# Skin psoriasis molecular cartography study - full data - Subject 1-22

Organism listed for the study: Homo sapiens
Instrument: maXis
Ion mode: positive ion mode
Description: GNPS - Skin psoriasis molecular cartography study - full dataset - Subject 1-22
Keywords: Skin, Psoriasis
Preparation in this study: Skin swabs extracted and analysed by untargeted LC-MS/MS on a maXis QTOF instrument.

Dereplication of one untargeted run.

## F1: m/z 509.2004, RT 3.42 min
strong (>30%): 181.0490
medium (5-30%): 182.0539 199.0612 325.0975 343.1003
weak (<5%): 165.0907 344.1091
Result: Ion C25H33O11+, likely [M+H]+ of C25H32O11; structure open.
Peak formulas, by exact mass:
- 343.1003 = C15H19O9+
- 199.0612 = C9H11O5+
- 181.0490 = C9H9O4+

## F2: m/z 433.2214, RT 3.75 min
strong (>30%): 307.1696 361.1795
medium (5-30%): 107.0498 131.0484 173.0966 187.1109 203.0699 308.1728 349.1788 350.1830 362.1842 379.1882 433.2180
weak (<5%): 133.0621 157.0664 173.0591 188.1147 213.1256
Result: Ion C24H33O7+, likely [M+H]+ of C24H32O7; structure open.
Peak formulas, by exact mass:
- 433.2180 = C24H33O7+ (precursor)
- 379.1882 = C24H27O4+
- 361.1795 = C24H25O3+
- 349.1788 = C23H25O3+
- 307.1696 = C21H23O2+
- 213.1256 = C15H17O+
- 203.0699 = C12H11O3+
- 187.1109 = C13H15O+
- 173.0966 = C12H13O+
- 173.0591 = C11H9O2+
- 131.0484 = C9H7O+
- 107.0498 = C7H7O+

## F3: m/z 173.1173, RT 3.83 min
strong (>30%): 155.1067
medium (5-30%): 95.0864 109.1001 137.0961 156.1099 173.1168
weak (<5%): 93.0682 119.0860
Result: Ion C9H17O3+, likely [M+H]+ of C9H16O3; structure open.
Structure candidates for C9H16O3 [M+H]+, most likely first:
- 4-oxononanoic acid, CCCCCC(=O)CCC(=O)O: 0.20
- 6-(2-hydroxybutyl)oxan-2-one, CCC(O)CC1CCCC(=O)O1: 0.06
- other: 0.74
Peak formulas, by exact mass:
- 173.1168 = C9H17O3+ (precursor)
- 155.1067 = C9H15O2+
- 137.0961 = C9H13O+
- 119.0860 = C9H11+
- 109.1001 = C8H13+
- 95.0864 = C7H11+

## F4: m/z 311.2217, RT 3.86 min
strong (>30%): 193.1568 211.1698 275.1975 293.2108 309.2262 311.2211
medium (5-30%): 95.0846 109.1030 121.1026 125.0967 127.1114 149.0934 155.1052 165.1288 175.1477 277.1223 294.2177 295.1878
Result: The ion is C18H31O4+.
Peak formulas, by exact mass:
- 311.2211 = C18H31O4+ (precursor)
- 295.1878 = C17H27O4+
- 294.2177 = C18H30O3+•
- 293.2108 = C18H29O3+
- 211.1698 = C13H23O2+
- 175.1477 = C13H19+
- 127.1114 = C8H15O+
- 125.0967 = C8H13O+
- 95.0846 = C7H11+

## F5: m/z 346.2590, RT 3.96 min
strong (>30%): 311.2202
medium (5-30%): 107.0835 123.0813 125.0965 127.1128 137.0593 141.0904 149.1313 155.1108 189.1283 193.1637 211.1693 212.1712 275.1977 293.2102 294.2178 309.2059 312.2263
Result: Ion C18H36NO5+, likely [M+NH4]+ of C18H32O5; structure open.
Peak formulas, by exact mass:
- 311.2202 = C18H31O4+
- 293.2102 = C18H29O3+
- 211.1693 = C13H23O2+
- 189.1283 = C13H17O+
- 149.1313 = C11H17+
- 141.0904 = C8H13O2+
- 137.0593 = C8H9O2+
- 127.1128 = C8H15O+
- 125.0965 = C8H13O+
- 123.0813 = C8H11O+

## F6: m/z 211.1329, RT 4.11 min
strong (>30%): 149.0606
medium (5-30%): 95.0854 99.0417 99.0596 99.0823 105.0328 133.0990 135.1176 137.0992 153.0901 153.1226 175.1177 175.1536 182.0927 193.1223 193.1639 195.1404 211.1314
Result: The ion is C12H19O3+.
Peak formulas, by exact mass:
- 211.1314 = C12H19O3+ (precursor)
- 193.1223 = C12H17O2+
- 153.0901 = C9H13O2+
- 149.0606 = C9H9O2+
- 135.1176 = C10H15+
- 105.0328 = C7H5O+
- 95.0854 = C7H11+

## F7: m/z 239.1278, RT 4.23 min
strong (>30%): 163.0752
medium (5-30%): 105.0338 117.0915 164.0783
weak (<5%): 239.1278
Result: Ion C13H19O4+, likely [M+H]+ of C13H18O4; structure open. Likely class: Benzene and substituted derivatives.
Structure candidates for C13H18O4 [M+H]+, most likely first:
- 1-(2-hydroxypropoxy)propan-2-yl benzoate, CC(O)COCC(C)OC(=O)c1ccccc1: 0.30
- 3-(3-hydroxypropoxy)propyl benzoate, O=C(OCCCOCCCO)c1ccccc1: 0.12
- 2-(2-hydroxypropoxy)propyl benzoate, CC(O)COC(C)COC(=O)c1ccccc1: 0.06
- 1-(1-hydroxypropan-2-yloxy)propan-2-yl benzoate, CC(CO)OCC(C)OC(=O)c1ccccc1: 0.06
- 2-(1-hydroxypropan-2-yloxy)propyl benzoate, CC(CO)OC(C)COC(=O)c1ccccc1: 0.03
- other: 0.43
Peak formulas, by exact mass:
- 239.1278 = C13H19O4+ (precursor)
- 163.0752 = C10H11O2+
- 117.0915 = C6H13O2+
- 105.0338 = C7H5O+

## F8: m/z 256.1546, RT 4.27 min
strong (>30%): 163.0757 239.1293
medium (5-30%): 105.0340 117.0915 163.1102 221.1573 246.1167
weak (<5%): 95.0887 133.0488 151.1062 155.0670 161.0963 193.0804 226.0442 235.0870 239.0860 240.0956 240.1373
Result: Ion C13H22NO4+, likely [M+NH4]+ of C13H18O4; structure open.
Peak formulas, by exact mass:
- 239.1293 = C13H19O4+
- 163.0757 = C10H11O2+
- 161.0963 = C11H13O+
- 133.0488 = C5H9O4+
- 117.0915 = C6H13O2+
- 105.0340 = C7H5O+

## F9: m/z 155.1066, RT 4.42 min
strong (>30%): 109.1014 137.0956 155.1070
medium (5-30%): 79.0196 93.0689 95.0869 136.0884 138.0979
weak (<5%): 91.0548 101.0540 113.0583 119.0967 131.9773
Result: Ion C9H15O2+, likely [M+H]+ of C9H14O2; structure open.
Structure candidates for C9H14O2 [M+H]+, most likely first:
- 4-methyl-2-propan-2-yl-2,3-dihydropyran-6-one, CC1=CC(=O)OC(C(C)C)C1: 0.31
- 2-nonen-4-olide, CCCCCC1C=CC(=O)O1: 0.16
- 2-butan-2-yl-2,3-dihydropyran-6-one, CCC(C)C1CC=CC(=O)O1: 0.04
- 2-butyl-3-methyl-2H-furan-5-one, CCCCC1OC(=O)C=C1C: 0.03
- 2-(3-methylcyclohexen-1-yl)acetic acid, CC1C=C(CC(=O)O)CCC1: 0.03
- other: 0.43
Peak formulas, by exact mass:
- 155.1070 = C9H15O2+ (precursor)
- 137.0956 = C9H13O+
- 109.1014 = C8H13+
- 93.0689 = C7H9+

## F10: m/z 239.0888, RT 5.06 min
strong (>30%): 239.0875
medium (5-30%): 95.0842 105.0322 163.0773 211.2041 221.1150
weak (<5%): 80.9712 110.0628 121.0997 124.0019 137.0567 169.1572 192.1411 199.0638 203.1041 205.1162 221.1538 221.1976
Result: Unknown.

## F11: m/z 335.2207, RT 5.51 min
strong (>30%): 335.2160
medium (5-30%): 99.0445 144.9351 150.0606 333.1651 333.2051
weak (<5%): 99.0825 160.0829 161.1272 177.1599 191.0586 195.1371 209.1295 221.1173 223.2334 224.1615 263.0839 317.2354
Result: No confident match or formula.

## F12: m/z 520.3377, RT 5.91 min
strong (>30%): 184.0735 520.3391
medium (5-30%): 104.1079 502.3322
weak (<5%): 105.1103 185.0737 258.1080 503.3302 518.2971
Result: Level 3: LPC 18:2 | C26H50NO7P | [M+H]+.
Peak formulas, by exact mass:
- 520.3391 = C26H51NO7P+ (precursor)
- 502.3322 = C26H49NO6P+
- 184.0735 = C5H15NO4P+
- 104.1079 = C5H14NO+
